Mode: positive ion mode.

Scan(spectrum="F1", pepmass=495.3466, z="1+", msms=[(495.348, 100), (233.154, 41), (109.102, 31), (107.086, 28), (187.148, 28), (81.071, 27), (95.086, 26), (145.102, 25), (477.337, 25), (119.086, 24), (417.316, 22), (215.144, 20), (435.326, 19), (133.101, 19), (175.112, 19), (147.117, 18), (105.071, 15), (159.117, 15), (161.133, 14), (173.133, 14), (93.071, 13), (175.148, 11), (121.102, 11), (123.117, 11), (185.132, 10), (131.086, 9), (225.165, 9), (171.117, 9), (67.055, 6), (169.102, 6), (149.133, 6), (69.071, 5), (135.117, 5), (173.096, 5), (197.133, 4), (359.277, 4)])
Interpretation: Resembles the [M+H-H2O]+ spectrum of methyl betulonate (C=C(C)C1CCC2(C(=O)OC)CCC3(C)C(CCC4C5(C)CCC(=O)C(C)(C)C5CCC43C)C12, m/z 451.3571); the precursor differs by +CO2. (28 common, 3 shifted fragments) That gives C32H47O4+. The link is tentative. Energy setting: 27.5.
Peak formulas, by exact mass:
  67.055 C5H7+
  69.071 C5H9+
  81.071 C6H9+
  93.071 C7H9+
  95.086 C7H11+
  105.071 C8H9+
  107.086 C8H11+
  109.102 C8H13+
  119.086 C9H11+
  121.102 C9H13+
  123.117 C9H15+
  131.086 C10H11+
  133.101 C10H13+
  135.117 C10H15+
  145.102 C11H13+
  147.117 C11H15+
  149.133 C11H17+
  159.117 C12H15+
  161.133 C12H17+
  171.117 C13H15+
  173.133 C13H17+
  175.148 C13H19+
  185.132 C14H17+
  187.148 C14H19+
  197.133 C15H17+
  233.154 C15H21O2+
  435.326 C30H43O2+ (loss of C2H4O2)
  495.348 C32H47O4+ precursor

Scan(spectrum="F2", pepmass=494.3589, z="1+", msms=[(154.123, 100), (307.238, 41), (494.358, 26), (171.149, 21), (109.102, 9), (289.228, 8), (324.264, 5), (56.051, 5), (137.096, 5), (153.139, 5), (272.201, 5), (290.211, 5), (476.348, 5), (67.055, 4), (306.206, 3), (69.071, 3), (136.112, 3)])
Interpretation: Likely formula C27H47N3O5 ([M+H]+, ion C27H48N3O5+). Energy setting: 27.5.
Peak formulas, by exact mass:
  56.051 C3H6N+
  109.102 C8H13+
  137.096 C9H13O+
  153.139 C9H17N2+
  154.123 C9H16NO+
  171.149 C9H19N2O+
  272.201 C18H26NO+
  289.228 C18H29N2O+
  290.211 C18H28NO2+
  307.238 C18H31N2O2+ (loss of C9H17NO3)
  324.264 C18H34N3O2+ (loss of C9H14O3)
  476.348 C27H46N3O4+ (loss of H2O)
  494.358 C27H48N3O5+ precursor

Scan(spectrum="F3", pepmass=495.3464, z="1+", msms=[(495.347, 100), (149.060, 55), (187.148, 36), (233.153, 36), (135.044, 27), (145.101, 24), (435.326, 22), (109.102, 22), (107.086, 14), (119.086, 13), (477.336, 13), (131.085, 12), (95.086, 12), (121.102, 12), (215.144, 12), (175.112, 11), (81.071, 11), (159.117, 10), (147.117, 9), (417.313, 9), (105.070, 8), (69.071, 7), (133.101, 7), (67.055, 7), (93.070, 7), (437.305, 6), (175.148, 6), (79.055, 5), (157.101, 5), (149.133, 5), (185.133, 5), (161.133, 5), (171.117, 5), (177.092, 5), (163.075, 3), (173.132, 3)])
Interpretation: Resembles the [M+H-H2O]+ spectrum of methyl betulonate (C=C(C)C1CCC2(C(=O)OC)CCC3(C)C(CCC4C5(C)CCC(=O)C(C)(C)C5CCC43C)C12, m/z 451.3571); the precursor differs by +CO2. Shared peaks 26, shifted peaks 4. That gives C32H47O4+. The link is tentative. Energy setting: 27.5.
Peak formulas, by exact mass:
  67.055 C5H7+
  69.071 C5H9+
  79.055 C6H7+
  81.071 C6H9+
  93.070 C7H9+
  95.086 C7H11+
  105.070 C8H9+
  107.086 C8H11+
  109.102 C8H13+
  119.086 C9H11+
  121.102 C9H13+
  131.085 C10H11+
  133.101 C10H13+
  135.044 C8H7O2+
  145.101 C11H13+
  147.117 C11H15+
  149.060 C9H9O2+
  149.133 C11H17+
  157.101 C12H13+
  159.117 C12H15+
  161.133 C12H17+
  163.075 C10H11O2+
  171.117 C13H15+
  173.132 C13H17+
  175.148 C13H19+
  177.092 C11H13O2+
  185.133 C14H17+
  187.148 C14H19+
  233.153 C15H21O2+
  435.326 C30H43O2+ (loss of C2H4O2)
  495.347 C32H47O4+ precursor

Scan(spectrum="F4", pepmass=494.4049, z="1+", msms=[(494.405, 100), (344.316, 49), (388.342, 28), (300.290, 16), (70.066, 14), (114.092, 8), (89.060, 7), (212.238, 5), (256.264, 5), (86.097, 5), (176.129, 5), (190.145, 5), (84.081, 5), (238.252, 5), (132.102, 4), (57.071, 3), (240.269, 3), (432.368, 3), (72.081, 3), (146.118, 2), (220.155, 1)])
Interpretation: Likely formula C26H55NO7 ([M+H]+, ion C26H56NO7+). Energy setting: 27.5.
Peak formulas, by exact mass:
  57.071 C4H9+
  70.066 C4H8N+
  72.081 C4H10N+
  84.081 C5H10N+
  86.097 C5H12N+
  114.092 C6H12NO+
  132.102 C6H14NO2+
  146.118 C7H16NO2+
  176.129 C8H18NO3+
  190.145 C9H20NO3+
  212.238 C14H30N+
  238.252 C16H32N+
  240.269 C16H34N+
  256.264 C16H34NO+
  300.290 C18H38NO2+ (loss of C8H18O5)
  344.316 C20H42NO3+ (loss of C6H14O4)
  388.342 C22H46NO4+ (loss of C4H10O3)
  432.368 C24H50NO5+ (loss of C2H6O2)
  494.405 C26H56NO7+ precursor
Chance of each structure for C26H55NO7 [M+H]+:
  0.22 CCCCCCCCCCCCN(CCOCCOCCO)CCOCCOCCOCCO (in silico)
  0.78 not listed

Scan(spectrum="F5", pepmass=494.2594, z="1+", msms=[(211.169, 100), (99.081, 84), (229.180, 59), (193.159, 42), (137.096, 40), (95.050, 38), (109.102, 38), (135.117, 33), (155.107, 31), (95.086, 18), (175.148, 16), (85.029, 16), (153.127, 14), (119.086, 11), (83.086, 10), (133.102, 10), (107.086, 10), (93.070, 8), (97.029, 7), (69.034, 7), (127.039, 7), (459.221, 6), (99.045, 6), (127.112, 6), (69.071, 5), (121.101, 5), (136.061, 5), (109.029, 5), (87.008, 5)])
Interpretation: Likely formula C22H36O11 ([M+NH4]+, ion C22H40NO11+). Energy setting: 27.5.
Peak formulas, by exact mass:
  69.034 C4H5O+
  69.071 C5H9+
  83.086 C6H11+
  85.029 C4H5O2+
  87.008 C3H3O3+
  93.070 C7H9+
  95.050 C6H7O+
  95.086 C7H11+
  97.029 C5H5O2+
  99.045 C5H7O2+
  99.081 C6H11O+
  107.086 C8H11+
  109.029 C6H5O2+
  109.102 C8H13+
  119.086 C9H11+
  121.101 C9H13+
  127.039 C6H7O3+
  127.112 C8H15O+
  133.102 C10H13+
  135.117 C10H15+
  137.096 C9H13O+
  153.127 C10H17O+
  155.107 C9H15O2+
  175.148 C13H19+
  193.159 C13H21O+
  211.169 C13H23O2+
  229.180 C13H25O3+

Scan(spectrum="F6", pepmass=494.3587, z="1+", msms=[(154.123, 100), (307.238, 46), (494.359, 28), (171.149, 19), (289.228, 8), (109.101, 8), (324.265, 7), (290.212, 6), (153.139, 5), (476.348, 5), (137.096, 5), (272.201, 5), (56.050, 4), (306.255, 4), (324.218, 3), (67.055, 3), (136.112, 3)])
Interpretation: Likely formula C27H47N3O5 ([M+H]+, ion C27H48N3O5+). Energy setting: 27.5.
Peak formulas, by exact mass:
  56.050 C3H6N+
  109.101 C8H13+
  137.096 C9H13O+
  153.139 C9H17N2+
  154.123 C9H16NO+
  171.149 C9H19N2O+
  272.201 C18H26NO+
  289.228 C18H29N2O+
  290.212 C18H28NO2+
  307.238 C18H31N2O2+ (loss of C9H17NO3)
  324.265 C18H34N3O2+ (loss of C9H14O3)
  476.348 C27H46N3O4+ (loss of H2O)
  494.359 C27H48N3O5+ precursor

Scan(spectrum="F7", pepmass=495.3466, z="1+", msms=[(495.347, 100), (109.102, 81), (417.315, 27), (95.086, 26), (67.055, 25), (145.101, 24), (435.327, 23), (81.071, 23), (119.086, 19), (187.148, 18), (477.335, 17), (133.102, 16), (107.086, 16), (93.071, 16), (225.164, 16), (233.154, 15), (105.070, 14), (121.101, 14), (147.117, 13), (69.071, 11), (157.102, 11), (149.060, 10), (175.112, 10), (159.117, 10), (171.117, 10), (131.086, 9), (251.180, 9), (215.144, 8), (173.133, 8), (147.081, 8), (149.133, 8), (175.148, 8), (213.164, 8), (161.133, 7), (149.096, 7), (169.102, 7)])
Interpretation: Level 3: related to the [M+H]+ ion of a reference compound, COC(=O)C1(C)CCC2(C)CCC3(C)C(=C2C1)CC(=O)C1C2(C)CCC(=O)C(C)(C)C2CCC13C, with +C (+12.0000 Da). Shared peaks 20, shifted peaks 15. Likely C32H46O4, observed as [M+H]+. The scaffold is a hypothesis. Energy setting: 27.5.
Peak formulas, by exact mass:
  67.055 C5H7+
  69.071 C5H9+
  81.071 C6H9+
  93.071 C7H9+
  95.086 C7H11+
  105.070 C8H9+
  107.086 C8H11+
  109.102 C8H13+
  119.086 C9H11+
  121.101 C9H13+
  131.086 C10H11+
  133.102 C10H13+
  145.101 C11H13+
  147.081 C10H11O+
  147.117 C11H15+
  149.096 C10H13O+
  149.133 C11H17+
  157.102 C12H13+
  159.117 C12H15+
  161.133 C12H17+
  169.102 C13H13+
  171.117 C13H15+
  173.133 C13H17+
  175.112 C12H15O+
  175.148 C13H19+
  187.148 C14H19+
  215.144 C15H19O+
  233.154 C15H21O2+
  435.327 C30H43O2+ (loss of C2H4O2)
  495.347 C32H47O4+ precursor

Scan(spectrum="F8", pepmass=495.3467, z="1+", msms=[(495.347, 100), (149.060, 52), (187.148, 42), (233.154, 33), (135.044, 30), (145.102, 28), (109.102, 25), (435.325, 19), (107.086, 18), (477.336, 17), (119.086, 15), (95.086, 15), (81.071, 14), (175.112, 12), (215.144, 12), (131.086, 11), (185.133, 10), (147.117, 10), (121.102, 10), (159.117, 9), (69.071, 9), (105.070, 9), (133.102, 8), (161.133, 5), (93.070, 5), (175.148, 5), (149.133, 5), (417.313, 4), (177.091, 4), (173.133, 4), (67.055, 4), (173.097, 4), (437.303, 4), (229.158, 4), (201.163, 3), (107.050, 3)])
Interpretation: Composition C32H47O4+; not identified further. Energy setting: 27.5.
Peak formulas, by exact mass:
  67.055 C5H7+
  69.071 C5H9+
  81.071 C6H9+
  93.070 C7H9+
  95.086 C7H11+
  105.070 C8H9+
  107.050 C7H7O+
  107.086 C8H11+
  109.102 C8H13+
  119.086 C9H11+
  121.102 C9H13+
  131.086 C10H11+
  133.102 C10H13+
  135.044 C8H7O2+
  145.102 C11H13+
  147.117 C11H15+
  149.060 C9H9O2+
  149.133 C11H17+
  159.117 C12H15+
  161.133 C12H17+
  173.097 C12H13O+
  173.133 C13H17+
  175.112 C12H15O+
  175.148 C13H19+
  177.091 C11H13O2+
  185.133 C14H17+
  187.148 C14H19+
  215.144 C15H19O+
  229.158 C16H21O+
  233.154 C15H21O2+
  435.325 C30H43O2+ (loss of C2H4O2)
  477.336 C32H45O3+ (loss of H2O)
  495.347 C32H47O4+ precursor

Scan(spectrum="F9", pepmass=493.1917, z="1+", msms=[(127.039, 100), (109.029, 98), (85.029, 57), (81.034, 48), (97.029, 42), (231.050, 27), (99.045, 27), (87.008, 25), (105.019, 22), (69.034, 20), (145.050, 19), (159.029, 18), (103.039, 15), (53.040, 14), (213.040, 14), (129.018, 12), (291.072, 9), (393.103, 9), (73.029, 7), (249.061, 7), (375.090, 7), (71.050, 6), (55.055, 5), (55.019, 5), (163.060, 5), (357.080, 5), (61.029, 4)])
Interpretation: Composition C21H33O13+; not identified further. Energy setting: 27.5.
Peak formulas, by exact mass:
  53.040 C4H5+
  55.019 C3H3O+
  55.055 C4H7+
  61.029 C2H5O2+
  69.034 C4H5O+
  71.050 C4H7O+
  73.029 C3H5O2+
  81.034 C5H5O+
  85.029 C4H5O2+
  87.008 C3H3O3+
  97.029 C5H5O2+
  99.045 C5H7O2+
  103.039 C4H7O3+
  105.019 C3H5O4+
  109.029 C6H5O2+
  127.039 C6H7O3+
  129.018 C5H5O4+
  145.050 C6H9O4+
  159.029 C6H7O5+
  163.060 C6H11O5+
  213.040 C9H9O6+
  231.050 C9H11O7+
  249.061 C9H13O8+
  291.072 C11H15O9+
  393.103 C15H21O12+ (loss of C6H12O)

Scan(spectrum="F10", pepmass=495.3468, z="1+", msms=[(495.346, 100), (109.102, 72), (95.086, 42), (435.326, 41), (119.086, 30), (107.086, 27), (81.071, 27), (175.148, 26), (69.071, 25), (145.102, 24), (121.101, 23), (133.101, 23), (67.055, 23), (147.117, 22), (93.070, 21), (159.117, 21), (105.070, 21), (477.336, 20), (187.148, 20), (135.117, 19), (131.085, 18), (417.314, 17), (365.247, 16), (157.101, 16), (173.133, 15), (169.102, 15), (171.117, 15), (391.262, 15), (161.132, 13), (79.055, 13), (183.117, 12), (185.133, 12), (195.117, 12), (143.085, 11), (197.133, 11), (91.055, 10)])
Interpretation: Composition C32H47O4+; not identified further. Energy setting: 27.5.
Peak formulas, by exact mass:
  67.055 C5H7+
  69.071 C5H9+
  79.055 C6H7+
  81.071 C6H9+
  91.055 C7H7+
  93.070 C7H9+
  95.086 C7H11+
  105.070 C8H9+
  107.086 C8H11+
  109.102 C8H13+
  119.086 C9H11+
  121.101 C9H13+
  131.085 C10H11+
  133.101 C10H13+
  135.117 C10H15+
  143.085 C11H11+
  145.102 C11H13+
  147.117 C11H15+
  157.101 C12H13+
  159.117 C12H15+
  161.132 C12H17+
  169.102 C13H13+
  171.117 C13H15+
  173.133 C13H17+
  175.148 C13H19+
  183.117 C14H15+
  185.133 C14H17+
  187.148 C14H19+
  195.117 C15H15+
  197.133 C15H17+
  435.326 C30H43O2+ (loss of C2H4O2)
  477.336 C32H45O3+ (loss of H2O)
  495.346 C32H47O4+ precursor

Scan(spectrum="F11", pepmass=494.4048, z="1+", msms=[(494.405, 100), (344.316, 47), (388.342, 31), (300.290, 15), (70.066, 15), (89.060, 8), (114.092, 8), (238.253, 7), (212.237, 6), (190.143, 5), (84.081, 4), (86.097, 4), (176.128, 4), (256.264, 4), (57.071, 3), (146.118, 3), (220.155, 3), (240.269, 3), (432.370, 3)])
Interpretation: Likely formula C26H55NO7 ([M+H]+, ion C26H56NO7+). Energy setting: 27.5.
Peak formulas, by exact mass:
  57.071 C4H9+
  70.066 C4H8N+
  84.081 C5H10N+
  86.097 C5H12N+
  114.092 C6H12NO+
  146.118 C7H16NO2+
  176.128 C8H18NO3+
  190.143 C9H20NO3+
  212.237 C14H30N+
  220.155 C10H22NO4+
  238.253 C16H32N+
  240.269 C16H34N+
  256.264 C16H34NO+
  300.290 C18H38NO2+ (loss of C8H18O5)
  344.316 C20H42NO3+ (loss of C6H14O4)
  388.342 C22H46NO4+ (loss of C4H10O3)
  432.370 C24H50NO5+ (loss of C2H6O2)
  494.405 C26H56NO7+ precursor
Chance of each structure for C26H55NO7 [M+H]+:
  0.22 CCCCCCCCCCCCN(CCOCCOCCO)CCOCCOCCOCCO (in silico)
  0.78 not listed

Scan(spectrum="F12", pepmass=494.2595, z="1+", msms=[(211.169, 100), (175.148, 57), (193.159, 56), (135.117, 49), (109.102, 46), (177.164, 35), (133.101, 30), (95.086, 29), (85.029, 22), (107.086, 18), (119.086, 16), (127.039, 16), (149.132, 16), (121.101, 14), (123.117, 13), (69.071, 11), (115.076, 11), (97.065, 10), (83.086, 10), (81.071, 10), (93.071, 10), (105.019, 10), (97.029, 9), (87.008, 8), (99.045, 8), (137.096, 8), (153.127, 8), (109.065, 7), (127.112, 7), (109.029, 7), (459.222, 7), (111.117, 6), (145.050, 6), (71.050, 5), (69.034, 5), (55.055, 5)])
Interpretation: Likely formula C22H36O11 ([M+NH4]+, ion C22H40NO11+). Energy setting: 27.5.
Peak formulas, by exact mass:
  55.055 C4H7+
  69.034 C4H5O+
  69.071 C5H9+
  71.050 C4H7O+
  81.071 C6H9+
  83.086 C6H11+
  85.029 C4H5O2+
  87.008 C3H3O3+
  93.071 C7H9+
  95.086 C7H11+
  97.029 C5H5O2+
  97.065 C6H9O+
  99.045 C5H7O2+
  105.019 C3H5O4+
  107.086 C8H11+
  109.029 C6H5O2+
  109.065 C7H9O+
  109.102 C8H13+
  111.117 C8H15+
  115.076 C6H11O2+
  119.086 C9H11+
  121.101 C9H13+
  123.117 C9H15+
  127.039 C6H7O3+
  127.112 C8H15O+
  133.101 C10H13+
  135.117 C10H15+
  137.096 C9H13O+
  145.050 C6H9O4+
  149.132 C11H17+
  153.127 C10H17O+
  175.148 C13H19+
  177.164 C13H21+
  193.159 C13H21O+
  211.169 C13H23O2+
  459.222 C22H35O10+ (loss of H2O + NH3)

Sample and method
Study organism: Astragalus membranaceus
Acquired on: Q Exactive
Title: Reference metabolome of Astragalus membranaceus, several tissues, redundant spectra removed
